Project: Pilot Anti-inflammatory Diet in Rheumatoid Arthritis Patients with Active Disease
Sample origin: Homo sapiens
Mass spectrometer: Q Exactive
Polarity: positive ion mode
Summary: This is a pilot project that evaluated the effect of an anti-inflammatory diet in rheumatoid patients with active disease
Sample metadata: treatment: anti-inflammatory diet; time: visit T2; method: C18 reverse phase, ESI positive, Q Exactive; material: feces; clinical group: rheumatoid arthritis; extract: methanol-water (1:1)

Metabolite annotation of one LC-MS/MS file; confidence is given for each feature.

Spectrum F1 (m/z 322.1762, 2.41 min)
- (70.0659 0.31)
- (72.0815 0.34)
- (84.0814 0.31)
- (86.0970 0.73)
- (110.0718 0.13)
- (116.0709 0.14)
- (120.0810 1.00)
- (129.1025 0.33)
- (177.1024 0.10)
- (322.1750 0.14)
Likely formula C16H23N3O4 ([M+H]+, ion C16H24N3O4+).
Annotated peaks: m/z 322.1750 precursor; m/z 177.1024 C10H13N2O+; m/z 129.1025 C6H13N2O+; m/z 120.0810 C8H10N+; m/z 116.0709 C5H10NO2+; m/z 110.0718 C5H8N3+; m/z 86.0970 C5H12N+; m/z 84.0814 C5H10N+; m/z 72.0815 C4H10N+; m/z 70.0659 C4H8N+

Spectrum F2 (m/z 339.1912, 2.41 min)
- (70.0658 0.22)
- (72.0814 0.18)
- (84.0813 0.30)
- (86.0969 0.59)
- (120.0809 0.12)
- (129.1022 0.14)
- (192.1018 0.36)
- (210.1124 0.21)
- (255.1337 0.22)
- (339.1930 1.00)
Best ion formula, uncertain: C17H27N2O5+. Another ion of the same compound would help confirm this.
Annotated peaks: m/z 339.1930 precursor; m/z 255.1337 C12H19N2O4+ loss of C5H8O; m/z 210.1124 C11H16NO3+; m/z 192.1018 C11H14NO2+; m/z 129.1022 C6H13N2O+; m/z 120.0809 C8H10N+; m/z 86.0969 C5H12N+; m/z 84.0813 C5H10N+; m/z 72.0814 C4H10N+; m/z 70.0658 C4H8N+

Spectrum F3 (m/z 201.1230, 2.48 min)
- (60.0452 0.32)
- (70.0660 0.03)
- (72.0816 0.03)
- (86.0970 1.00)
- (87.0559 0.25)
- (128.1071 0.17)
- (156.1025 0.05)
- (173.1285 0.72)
Ion formula C9H17N2O3+; adduct and structure open. Class: Carboxylic acids and derivatives.
Annotated peaks: m/z 173.1285 C8H17N2O2+ loss of CO; m/z 156.1025 C8H14NO2+ loss of CH3NO; m/z 128.1071 C7H14NO+ loss of C2H3NO2; m/z 87.0559 C3H7N2O+; m/z 86.0970 C5H12N+; m/z 60.0452 C2H6NO+
